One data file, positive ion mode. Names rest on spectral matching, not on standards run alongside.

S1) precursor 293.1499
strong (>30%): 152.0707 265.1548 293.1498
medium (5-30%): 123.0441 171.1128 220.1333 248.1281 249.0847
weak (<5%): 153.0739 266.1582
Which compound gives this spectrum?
Ion C15H21N2O4+, likely [M+H]+ of C15H20N2O4; structure open. Confidence 0.99. Elutes at 1.7 min.
Structure candidates for C15H20N2O4 [M+H]+, most likely first: 21% CC(C)CC1NC(=O)C(Cc2ccc(O)c(O)c2)NC1=O (in silico) | 79% other
Peak assignments: m/z 123.0441 C7H7O2+ | m/z 152.0707 C8H10NO2+ | m/z 171.1128 C8H15N2O2+ | m/z 220.1333 C13H18NO2+ (C2H3NO2 lost) | m/z 248.1281 C14H18NO3+ (CH3NO lost) | m/z 265.1548 C14H21N2O3+ (CO lost) | m/z 293.1498 C15H21N2O4+ precursor

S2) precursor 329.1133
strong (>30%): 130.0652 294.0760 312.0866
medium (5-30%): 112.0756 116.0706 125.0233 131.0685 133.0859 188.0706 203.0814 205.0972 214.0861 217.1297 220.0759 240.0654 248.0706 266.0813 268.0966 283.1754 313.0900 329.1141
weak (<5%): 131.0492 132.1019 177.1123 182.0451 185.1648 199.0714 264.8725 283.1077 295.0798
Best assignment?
Ion C17H17N2O5+, likely [M+H]+ of C17H16N2O5; structure open. Confidence 0.96. Elutes at 1.6 min.
Peak assignments: m/z 112.0756 C6H10NO+ | m/z 116.0706 C5H10NO2+ | m/z 125.0233 C6H5O3+ | m/z 130.0652 C9H8N+ | m/z 182.0451 C8H8NO4+ | m/z 188.0706 C11H10NO2+ | m/z 199.0714 C8H11N2O4+ | m/z 203.0814 C11H11N2O2+ | m/z 205.0972 C11H13N2O2+ | m/z 214.0861 C13H12NO2+ | m/z 220.0759 C15H10NO+ | m/z 240.0654 C14H10NO3+ (C3H7NO2 lost) | m/z 248.0706 C16H10NO2+ (CH7NO3 lost) | m/z 266.0813 C16H12NO3+ (CH5NO2 lost) | m/z 268.0966 C16H14NO3+ (CH3NO2 lost) | m/z 294.0760 C17H12NO4+ (H2O + NH3 lost) | m/z 312.0866 C17H14NO5+ (NH3 lost) | m/z 329.1141 C17H17N2O5+ precursor

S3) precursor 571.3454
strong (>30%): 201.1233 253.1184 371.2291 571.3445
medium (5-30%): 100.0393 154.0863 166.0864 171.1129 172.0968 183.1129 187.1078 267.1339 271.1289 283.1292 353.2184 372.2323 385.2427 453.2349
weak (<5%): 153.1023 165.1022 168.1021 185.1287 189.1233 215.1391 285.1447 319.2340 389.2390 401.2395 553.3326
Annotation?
Ion C26H47N6O8+, likely [M+H]+ of C26H46N6O8; structure open. Confidence 0.99. Elutes at 2.6 min.
Peak assignments: m/z 100.0393 C4H6NO2+ | m/z 154.0863 C8H12NO2+ | m/z 166.0864 C9H12NO2+ | m/z 168.1021 C9H14NO2+ | m/z 171.1129 C8H15N2O2+ | m/z 172.0968 C8H14NO3+ | m/z 183.1129 C9H15N2O2+ | m/z 187.1078 C8H15N2O3+ | m/z 201.1233 C9H17N2O3+ | m/z 215.1391 C10H19N2O3+ | m/z 253.1184 C12H17N2O4+ | m/z 267.1339 C13H19N2O4+ | m/z 271.1289 C12H19N2O5+ | m/z 283.1292 C13H19N2O5+ | m/z 319.2340 C14H31N4O4+ | m/z 371.2291 C17H31N4O5+ | m/z 389.2390 C17H33N4O6+ | m/z 401.2395 C18H33N4O6+ | m/z 453.2349 C21H33N4O7+ | m/z 571.3445 C26H47N6O8+ precursor

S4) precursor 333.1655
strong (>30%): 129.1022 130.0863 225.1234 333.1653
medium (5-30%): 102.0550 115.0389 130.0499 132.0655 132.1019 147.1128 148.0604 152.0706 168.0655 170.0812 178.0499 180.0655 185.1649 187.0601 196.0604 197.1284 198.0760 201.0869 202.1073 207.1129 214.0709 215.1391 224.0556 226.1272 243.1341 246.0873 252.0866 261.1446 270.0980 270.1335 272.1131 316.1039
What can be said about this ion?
Ion C14H25N2O7+, likely [M+H]+ of C14H24N2O7; structure open. Confidence 0.91. Elutes at 0.6 min.
Peak assignments: m/z 102.0550 C4H8NO2+ | m/z 115.0389 C5H7O3+ | m/z 129.1022 C6H13N2O+ | m/z 130.0499 C5H8NO3+ | m/z 130.0863 C6H12NO2+ | m/z 132.0655 C5H10NO3+ | m/z 132.1019 C6H14NO2+ | m/z 147.1128 C6H15N2O2+ | m/z 148.0604 C5H10NO4+ | m/z 152.0706 C8H10NO2+ | m/z 168.0655 C8H10NO3+ | m/z 170.0812 C8H12NO3+ | m/z 178.0499 C9H8NO3+ | m/z 180.0655 C9H10NO3+ | m/z 185.1649 C10H21N2O+ | m/z 187.0601 C8H11O5+ | m/z 197.1284 C10H17N2O2+ | m/z 198.0760 C9H12NO4+ | m/z 201.0869 C8H13N2O4+ | m/z 202.1073 C9H16NO4+ | m/z 207.1129 C11H15N2O2+ | m/z 214.0709 C9H12NO5+ | m/z 215.1391 C10H19N2O3+ | m/z 225.1234 C11H17N2O3+ | m/z 243.1341 C11H19N2O4+ (C3H6O3 lost) | m/z 252.0866 C12H14NO5+ (C2H11NO2 lost) | m/z 261.1446 C11H21N2O5+ (C3H4O2 lost) | m/z 270.0980 C12H16NO6+ (C2H9NO lost) | m/z 270.1335 C13H20NO5+ (CH5NO2 lost) | m/z 272.1131 C12H18NO6+ (C2H7NO lost) | m/z 333.1653 C14H25N2O7+ precursor

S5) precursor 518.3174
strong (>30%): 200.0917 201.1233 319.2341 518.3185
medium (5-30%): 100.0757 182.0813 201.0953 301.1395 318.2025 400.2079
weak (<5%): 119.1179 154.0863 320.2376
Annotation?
Ion C23H44N5O8+, likely [M+H]+ of C23H43N5O8; structure open. Confidence 0.99. Elutes at 2.1 min.
Structure candidates for C23H43N5O8 [M+H]+, most likely first: 9% NCCCCCN(O)C(=O)CCC(=O)NCCCCCN(O)C(=O)CCC(=O)NCCCCC(=O)O (in silico) | 8% CC(C)C(NC(=O)CCC(=O)N(O)CCCCCNC(=O)CCC(=O)N(O)CCCCCN)C(=O)O (in silico) | 83% other
Peak assignments: m/z 100.0757 C5H10NO+ | m/z 154.0863 C8H12NO2+ | m/z 182.0813 C9H12NO3+ | m/z 200.0917 C9H14NO4+ | m/z 201.1233 C9H17N2O3+ | m/z 301.1395 C13H21N2O6+ | m/z 318.2025 C14H28N3O5+ | m/z 319.2341 C14H31N4O4+ | m/z 400.2079 C18H30N3O7+ | m/z 518.3185 C23H44N5O8+ precursor

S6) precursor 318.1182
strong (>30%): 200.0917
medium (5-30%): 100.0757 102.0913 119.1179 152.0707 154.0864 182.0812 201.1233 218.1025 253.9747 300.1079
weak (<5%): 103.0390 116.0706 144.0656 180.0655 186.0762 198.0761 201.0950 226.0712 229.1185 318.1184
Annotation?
The ion is C13H20NO8+. Confidence 0.99. Elutes at 0.6 min.
Peak assignments: m/z 100.0757 C5H10NO+ | m/z 102.0913 C5H12NO+ | m/z 144.0656 C6H10NO3+ | m/z 152.0707 C8H10NO2+ | m/z 154.0864 C8H12NO2+ | m/z 180.0655 C9H10NO3+ | m/z 182.0812 C9H12NO3+ | m/z 186.0762 C8H12NO4+ | m/z 198.0761 C9H12NO4+ | m/z 200.0917 C9H14NO4+ | m/z 218.1025 C9H16NO5+ | m/z 226.0712 C10H12NO5+ (C3H8O3 lost) | m/z 300.1079 C13H18NO7+ (H2O lost) | m/z 318.1184 C13H20NO8+ precursor

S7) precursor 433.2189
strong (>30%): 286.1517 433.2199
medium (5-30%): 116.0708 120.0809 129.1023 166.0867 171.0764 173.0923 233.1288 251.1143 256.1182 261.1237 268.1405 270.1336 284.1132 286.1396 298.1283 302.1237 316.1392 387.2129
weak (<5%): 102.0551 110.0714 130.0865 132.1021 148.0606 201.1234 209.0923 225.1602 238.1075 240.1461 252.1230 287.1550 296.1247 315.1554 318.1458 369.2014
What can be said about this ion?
Ion C20H29N6O5+, likely [M+H]+ of C20H28N6O5; structure open. Likely class: Polypeptides. Confidence 0.93. Elutes at 2.0 min.
Peak assignments: m/z 102.0551 C4H8NO2+ | m/z 110.0714 C5H8N3+ | m/z 116.0708 C5H10NO2+ | m/z 120.0809 C8H10N+ | m/z 129.1023 C6H13N2O+ | m/z 130.0865 C6H12NO2+ | m/z 132.1021 C6H14NO2+ | m/z 148.0606 C5H10NO4+ | m/z 166.0867 C9H12NO2+ | m/z 171.0764 C7H11N2O3+ | m/z 173.0923 C7H13N2O3+ | m/z 201.1234 C9H17N2O3+ | m/z 209.0923 C10H13N2O3+ | m/z 225.1602 C12H21N2O2+ | m/z 233.1288 C13H17N2O2+ | m/z 238.1075 C12H16NO4+ | m/z 240.1461 C10H18N5O2+ | m/z 251.1143 C11H15N4O3+ | m/z 252.1230 C13H18NO4+ | m/z 256.1182 C12H18NO5+ | m/z 261.1237 C14H17N2O3+ | m/z 268.1405 C11H18N5O3+ | m/z 270.1336 C13H20NO5+ | m/z 286.1396 C12H20N3O5+ | m/z 286.1517 C11H20N5O4+ | m/z 296.1247 C13H18N3O5+ | m/z 298.1283 C12H18N4O5+• | m/z 315.1554 C15H19N6O2+ | m/z 318.1458 C16H20N3O4+ | m/z 387.2129 C19H27N6O3+ (CH2O2 lost) | m/z 433.2199 C20H29N6O5+ precursor

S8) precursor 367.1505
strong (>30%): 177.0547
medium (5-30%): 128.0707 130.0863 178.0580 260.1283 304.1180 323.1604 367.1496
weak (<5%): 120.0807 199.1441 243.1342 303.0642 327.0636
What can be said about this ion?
Ion C17H23N2O7+, likely [M+H]+ of C17H22N2O7; structure open. Confidence 0.94. Elutes at 1.9 min.
Peak assignments: m/z 128.0707 C6H10NO2+ | m/z 130.0863 C6H12NO2+ | m/z 177.0547 C10H9O3+ | m/z 243.1342 C11H19N2O4+ | m/z 260.1283 C15H18NO3+ | m/z 304.1180 C16H18NO5+ (CH5NO2 lost) | m/z 323.1604 C16H23N2O5+ (CO2 lost) | m/z 367.1496 C17H23N2O7+ precursor

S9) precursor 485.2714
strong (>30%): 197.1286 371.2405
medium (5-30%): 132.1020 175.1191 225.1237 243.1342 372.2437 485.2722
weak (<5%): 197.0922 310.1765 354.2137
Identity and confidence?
No annotation. Elutes at 2.0 min.

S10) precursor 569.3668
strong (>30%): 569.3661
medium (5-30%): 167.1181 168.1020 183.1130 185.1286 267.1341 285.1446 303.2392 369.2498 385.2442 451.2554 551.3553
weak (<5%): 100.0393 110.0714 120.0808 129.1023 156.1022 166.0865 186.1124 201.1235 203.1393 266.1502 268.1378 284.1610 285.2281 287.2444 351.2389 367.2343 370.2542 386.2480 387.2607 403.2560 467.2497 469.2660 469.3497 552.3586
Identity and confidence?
Ion C27H49N6O7+, likely [M+H]+ of C27H48N6O7; structure open. Confidence 0.94. Elutes at 2.6 min.
Peak assignments: m/z 100.0393 C4H6NO2+ | m/z 110.0714 C5H8N3+ | m/z 129.1023 C6H13N2O+ | m/z 156.1022 C8H14NO2+ | m/z 166.0865 C9H12NO2+ | m/z 167.1181 C9H15N2O+ | m/z 168.1020 C9H14NO2+ | m/z 183.1130 C9H15N2O2+ | m/z 185.1286 C9H17N2O2+ | m/z 186.1124 C9H16NO3+ | m/z 201.1235 C9H17N2O3+ | m/z 203.1393 C9H19N2O3+ | m/z 266.1502 C13H20N3O3+ | m/z 267.1341 C13H19N2O4+ | m/z 284.1610 C13H22N3O4+ | m/z 285.1446 C13H21N2O5+ | m/z 287.2444 C14H31N4O2+ | m/z 303.2392 C14H31N4O3+ | m/z 367.2343 C18H31N4O4+ | m/z 369.2498 C18H33N4O4+ | m/z 385.2442 C18H33N4O5+ | m/z 387.2607 C18H35N4O5+ | m/z 403.2560 C18H35N4O6+ | m/z 451.2554 C22H35N4O6+ | m/z 467.2497 C22H35N4O7+ | m/z 469.2660 C22H37N4O7+ | m/z 469.3497 C23H45N6O4+ | m/z 551.3553 C27H47N6O6+ (H2O lost) | m/z 569.3661 C27H49N6O7+ precursor

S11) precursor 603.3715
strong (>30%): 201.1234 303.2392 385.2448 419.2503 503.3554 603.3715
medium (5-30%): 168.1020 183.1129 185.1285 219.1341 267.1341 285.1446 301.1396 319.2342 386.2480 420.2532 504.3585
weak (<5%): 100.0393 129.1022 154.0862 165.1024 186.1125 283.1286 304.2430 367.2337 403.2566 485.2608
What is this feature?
Ion C27H51N6O9+, likely [M+H]+ of C27H50N6O9; structure open. Confidence 0.98. Elutes at 2.2 min.
Structure candidates for C27H50N6O9 [M+H]+, most likely first: 12% NCCCCCNC(=O)CCC(=O)N(O)CCCCCNC(=O)CCC(=O)N(O)CCCCCNC(=O)CCC(=O)O (in silico) | 88% other
Peak assignments: m/z 100.0393 C4H6NO2+ | m/z 129.1022 C6H13N2O+ | m/z 168.1020 C9H14NO2+ | m/z 183.1129 C9H15N2O2+ | m/z 185.1285 C9H17N2O2+ | m/z 201.1234 C9H17N2O3+ | m/z 219.1341 C9H19N2O4+ | m/z 267.1341 C13H19N2O4+ | m/z 283.1286 C13H19N2O5+ | m/z 285.1446 C13H21N2O5+ | m/z 301.1396 C13H21N2O6+ | m/z 303.2392 C14H31N4O3+ | m/z 319.2342 C14H31N4O4+ | m/z 403.2566 C18H35N4O6+ | m/z 419.2503 C18H35N4O7+ | m/z 485.2608 C22H37N4O8+ | m/z 503.3554 C23H47N6O6+ | m/z 603.3715 C27H51N6O9+ precursor

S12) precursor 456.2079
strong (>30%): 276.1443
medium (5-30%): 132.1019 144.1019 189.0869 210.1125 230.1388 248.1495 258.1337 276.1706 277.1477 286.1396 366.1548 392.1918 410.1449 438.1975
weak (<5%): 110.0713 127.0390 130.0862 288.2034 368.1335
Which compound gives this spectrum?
Ion C18H34NO12+, likely [M+H]+ of C18H33NO12; structure open. Confidence 0.98. Elutes at 0.6 min.
Peak assignments: m/z 132.1019 C6H14NO2+ | m/z 144.1019 C7H14NO2+ | m/z 210.1125 C11H16NO3+ | m/z 230.1388 C11H20NO4+ | m/z 248.1495 C11H22NO5+ | m/z 258.1337 C12H20NO5+ | m/z 276.1443 C12H22NO6+ | m/z 366.1548 C18H24NO7+ (H10O5 lost) | m/z 392.1918 C17H30NO9+ (CH2O2 + H2O lost) | m/z 438.1975 C18H32NO11+ (H2O lost)

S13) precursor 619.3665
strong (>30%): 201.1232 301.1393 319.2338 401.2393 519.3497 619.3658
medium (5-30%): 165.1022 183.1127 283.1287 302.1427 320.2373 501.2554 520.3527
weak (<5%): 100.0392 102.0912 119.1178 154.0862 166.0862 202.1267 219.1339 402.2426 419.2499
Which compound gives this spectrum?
[M+H]+ of C27H50N6O10. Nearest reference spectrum Desferrioxamine G1, O=C(CCC(=O)O)N(O)CCCCCNC(=O)CCC(=O)N(O)CCCCCNC(=O)CCC(=O)N(O)CCCCCN; the fit is partial, so an isomer is as likely. Elutes at 2.3 min.
Peak assignments: m/z 201.1232 C9H17N2O3+ | m/z 301.1393 C13H21N2O6+ | m/z 319.2338 C14H31N4O4+ | m/z 519.3497 C23H47N6O7+ | m/z 619.3658 C27H51N6O10+ precursor

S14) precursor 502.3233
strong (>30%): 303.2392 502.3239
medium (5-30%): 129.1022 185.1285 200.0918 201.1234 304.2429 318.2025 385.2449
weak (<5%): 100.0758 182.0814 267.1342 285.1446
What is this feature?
Ion C23H44N5O7+, likely [M+H]+ of C23H43N5O7; structure open. Confidence 0.98. Elutes at 1.9 min.
Peak assignments: m/z 100.0758 C5H10NO+ | m/z 129.1022 C6H13N2O+ | m/z 185.1285 C9H17N2O2+ | m/z 200.0918 C9H14NO4+ | m/z 201.1234 C9H17N2O3+ | m/z 303.2392 C14H31N4O3+ | m/z 318.2025 C14H28N3O5+ | m/z 385.2449 C18H33N4O5+ | m/z 502.3239 C23H44N5O7+ precursor

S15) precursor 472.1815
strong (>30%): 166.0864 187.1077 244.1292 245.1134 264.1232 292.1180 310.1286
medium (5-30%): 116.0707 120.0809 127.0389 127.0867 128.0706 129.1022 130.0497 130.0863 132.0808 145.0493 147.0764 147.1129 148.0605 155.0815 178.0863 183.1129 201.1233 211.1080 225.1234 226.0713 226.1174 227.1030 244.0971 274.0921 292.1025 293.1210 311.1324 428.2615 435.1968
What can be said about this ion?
The ion is C21H30NO11+. Another ion of the same compound would help confirm this. Confidence 0.98. Elutes at 0.6 min.
Peak assignments: m/z 116.0707 C5H10NO2+ | m/z 120.0809 C8H10N+ | m/z 127.0389 C6H7O3+ | m/z 128.0706 C6H10NO2+ | m/z 130.0497 C5H8NO3+ | m/z 130.0863 C6H12NO2+ | m/z 132.0808 C9H10N+ | m/z 145.0493 C6H9O4+ | m/z 148.0605 C5H10NO4+ | m/z 166.0864 C9H12NO2+ | m/z 178.0863 C10H12NO2+ | m/z 226.0713 C10H12NO5+ | m/z 244.0971 C14H14NO3+ | m/z 264.1232 C14H18NO4+ | m/z 274.0921 C11H16NO7+ | m/z 292.1025 C11H18NO8+ | m/z 292.1180 C15H18NO5+ | m/z 310.1286 C15H20NO6+

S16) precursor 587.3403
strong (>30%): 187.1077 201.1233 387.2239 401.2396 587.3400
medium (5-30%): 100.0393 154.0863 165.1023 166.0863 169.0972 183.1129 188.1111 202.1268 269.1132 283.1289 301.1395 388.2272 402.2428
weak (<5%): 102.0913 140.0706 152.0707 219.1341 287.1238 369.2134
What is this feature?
Putatively desmethylenylnocardamine (C26H46N6O9, [M+H]+): O=C1CCC(=O)N(O)CCCCCNC(=O)CCC(=O)N(O)CCCCNC(=O)CCC(=O)N(O)CCCCCN1. Elutes at 2.7 min.
Peak assignments: m/z 100.0393 C4H6NO2+ | m/z 102.0913 C5H12NO+ | m/z 140.0706 C7H10NO2+ | m/z 152.0707 C8H10NO2+ | m/z 154.0863 C8H12NO2+ | m/z 165.1023 C9H13N2O+ | m/z 166.0863 C9H12NO2+ | m/z 169.0972 C8H13N2O2+ | m/z 183.1129 C9H15N2O2+ | m/z 187.1077 C8H15N2O3+ | m/z 201.1233 C9H17N2O3+ | m/z 219.1341 C9H19N2O4+ | m/z 269.1132 C12H17N2O5+ | m/z 283.1289 C13H19N2O5+ | m/z 287.1238 C12H19N2O6+ | m/z 301.1395 C13H21N2O6+ | m/z 387.2239 C17H31N4O6+ | m/z 401.2396 C18H33N4O6+ | m/z 587.3400 C26H47N6O9+ precursor

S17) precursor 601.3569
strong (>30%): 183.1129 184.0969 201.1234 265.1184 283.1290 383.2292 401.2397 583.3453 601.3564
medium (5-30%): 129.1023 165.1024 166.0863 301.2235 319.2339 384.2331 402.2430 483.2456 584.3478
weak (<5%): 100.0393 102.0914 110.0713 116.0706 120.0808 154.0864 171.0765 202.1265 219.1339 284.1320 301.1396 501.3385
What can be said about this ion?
Ion C27H49N6O9+, likely [M+H]+ of C27H48N6O9; structure open. Confidence 1.00. Elutes at 2.5 min.
Peak assignments: m/z 116.0706 C5H10NO2+ | m/z 129.1023 C6H13N2O+ | m/z 154.0864 C8H12NO2+ | m/z 165.1024 C9H13N2O+ | m/z 166.0863 C9H12NO2+ | m/z 183.1129 C9H15N2O2+ | m/z 184.0969 C9H14NO3+ | m/z 201.1234 C9H17N2O3+ | m/z 219.1339 C9H19N2O4+ | m/z 265.1184 C13H17N2O4+ | m/z 283.1290 C13H19N2O5+ | m/z 301.1396 C13H21N2O6+ | m/z 301.2235 C14H29N4O3+ | m/z 319.2339 C14H31N4O4+ | m/z 401.2397 C18H33N4O6+ | m/z 483.2456 C22H35N4O8+ | m/z 501.3385 C23H45N6O6+ | m/z 583.3453 C27H47N6O8+ (H2O lost) | m/z 601.3564 C27H49N6O9+ precursor

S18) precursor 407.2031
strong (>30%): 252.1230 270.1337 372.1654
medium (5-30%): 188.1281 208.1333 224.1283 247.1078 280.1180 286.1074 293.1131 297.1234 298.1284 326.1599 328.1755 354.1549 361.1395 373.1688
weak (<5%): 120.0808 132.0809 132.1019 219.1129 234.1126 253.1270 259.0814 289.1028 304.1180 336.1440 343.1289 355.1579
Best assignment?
Unassigned. Elutes at 2.7 min.

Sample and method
Organism: Streptomyces sp. BK387
MS platform: Q Exactive
Preparation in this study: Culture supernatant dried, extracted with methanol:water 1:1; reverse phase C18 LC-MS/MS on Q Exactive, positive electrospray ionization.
Medium: R2A
Method: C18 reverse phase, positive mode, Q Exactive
Extract: methanol-water (1:1)
Strain: Streptomyces sp. BK387
Material: culture supernatant
Project: Populus trees 153 microbial isolates
Accession: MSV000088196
